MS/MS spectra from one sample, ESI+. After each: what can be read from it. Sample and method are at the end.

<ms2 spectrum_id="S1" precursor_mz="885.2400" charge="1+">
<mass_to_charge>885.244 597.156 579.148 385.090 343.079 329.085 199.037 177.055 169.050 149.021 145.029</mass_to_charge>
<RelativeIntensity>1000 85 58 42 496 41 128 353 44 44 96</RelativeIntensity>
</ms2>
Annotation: [M+Na]+ of C40H46O21: COc1cc(C=CC(=O)OCC2OC(COC(C)=O)(OC3OC(COC(C)=O)C(OC(C)=O)C(O)C3OC(C)=O)C(OC(=O)C=Cc3ccc(O)c(OC)c3)C2O)ccc1O, or an isomer much like it. Class: Carboxylic acids and derivatives. tR 250 s.
Fragment ions: 885.244: C40H46NaO21+ (precursor); 597.156: C28H30NaO13+; 343.079: C16H16NaO7+; 199.037: C10H8NaO3+; 177.055: C10H9O3+; 169.050: C8H9O4+; 149.021: C6H6NaO3+; 145.029: C9H5O2+
Structure candidates for C40H46O21 [M+Na]+, most likely first: COc1cc(C=CC(=O)OCC2OC(COC(C)=O)(OC3OC(COC(C)=O)C(OC(C)=O)C(O)C3OC(C)=O)C(OC(=O)C=Cc3ccc(O)c(OC)c3)C2O)ccc1O: 0.17; COc1cc(C=CC(=O)OCC2OC(COC(C)=O)(OC3OC(COC(C)=O)C(O)C(OC(C)=O)C3OC(C)=O)C(OC(=O)C=Cc3ccc(O)c(OC)c3)C2O)ccc1O: 0.10; COc1cc(C=CC(=O)OCC2OC(COC(C)=O)(OC3OC(COC(C)=O)C(OC(C)=O)C(OC(C)=O)C3O)C(OC(=O)C=Cc3ccc(O)c(OC)c3)C2O)ccc1O: 0.06; COc1cc(C=CC(=O)OCC2OC(CO)(OC3OC(COC(C)=O)C(OC(C)=O)C(O)C3OC(C)=O)C(OC(=O)C=Cc3ccc(OC(C)=O)c(OC)c3)C2O)ccc1O (in silico): 0.04; other: 0.63

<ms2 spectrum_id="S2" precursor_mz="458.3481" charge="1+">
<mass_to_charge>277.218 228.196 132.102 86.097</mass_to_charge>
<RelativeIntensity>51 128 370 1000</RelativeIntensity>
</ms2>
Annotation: Ion C25H48NO6+; neutral C25H47NO6, RDBE 3; structure open. tR 257 s.
Fragment ions: 228.196: C13H26NO2+; 132.102: C6H14NO2+; 86.097: C5H12N+

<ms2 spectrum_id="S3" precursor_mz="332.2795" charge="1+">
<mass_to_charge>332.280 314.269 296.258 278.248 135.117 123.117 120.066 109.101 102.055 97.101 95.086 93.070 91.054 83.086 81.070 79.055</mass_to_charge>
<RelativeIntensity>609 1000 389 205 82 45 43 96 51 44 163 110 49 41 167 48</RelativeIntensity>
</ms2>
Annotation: C18H38NO4+; most likely C18H37NO4 as [M+H]+. No structure assigned. tR 257 s.
Fragment ions: 332.280: C18H38NO4+ (precursor); 314.269: C18H36NO3+ (loss of H2O); 296.258: C18H34NO2+ (loss of 2 H2O); 278.248: C18H32NO+ (loss of 3 H2O); 135.117: C10H15+; 123.117: C9H15+; 120.066: C4H10NO3+; 109.101: C8H13+; 102.055: C4H8NO2+; 97.101: C7H13+; 95.086: C7H11+; 93.070: C7H9+; 91.054: C7H7+; 83.086: C6H11+; 81.070: C6H9+; 79.055: C6H7+

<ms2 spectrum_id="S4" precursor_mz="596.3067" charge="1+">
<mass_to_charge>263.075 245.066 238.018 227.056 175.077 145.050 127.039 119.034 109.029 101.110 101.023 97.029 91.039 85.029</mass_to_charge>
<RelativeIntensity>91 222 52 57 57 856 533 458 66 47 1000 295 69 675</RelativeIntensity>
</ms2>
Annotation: C30H46NO11+; most likely C30H42O11 as [M+NH4]+. No structure assigned. tR 262 s.
Fragment ions: 263.075: C10H15O8+; 245.066: C10H13O7+; 227.056: C10H11O6+; 145.050: C6H9O4+; 127.039: C6H7O3+; 119.034: C4H7O4+; 109.029: C6H5O2+; 101.023: C4H5O3+; 97.029: C5H5O2+; 91.039: C3H7O3+; 85.029: C4H5O2+

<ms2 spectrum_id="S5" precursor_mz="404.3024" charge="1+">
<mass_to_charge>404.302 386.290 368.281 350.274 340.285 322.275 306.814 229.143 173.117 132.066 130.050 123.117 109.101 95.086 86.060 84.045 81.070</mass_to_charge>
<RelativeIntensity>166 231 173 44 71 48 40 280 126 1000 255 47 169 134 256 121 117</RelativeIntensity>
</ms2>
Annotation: C21H42NO6+; most likely C21H41NO6 as [M+H]+. No structure assigned. tR 274 s.
Fragment ions: 404.302: C21H42NO6+ (precursor); 386.290: C21H40NO5+ (loss of H2O); 368.281: C21H38NO4+ (loss of 2 H2O); 340.285: C20H38NO3+ (loss of CH2O2 + H2O); 322.275: C20H36NO2+ (loss of CH6O4); 229.143: C12H21O4+; 173.117: C9H17O3+; 132.066: C5H10NO3+; 130.050: C5H8NO3+; 123.117: C9H15+; 109.101: C8H13+; 95.086: C7H11+; 86.060: C4H8NO+; 84.045: C4H6NO+; 81.070: C6H9+

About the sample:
Organism or sample type: Zea mays, Bacillus subtilis
Acquired on: Q-Exactive
Preparation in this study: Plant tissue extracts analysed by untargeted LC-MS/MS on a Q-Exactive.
Sample metadata: time: time point T3; material: seed
Project: Corn Time Laps II
Keywords: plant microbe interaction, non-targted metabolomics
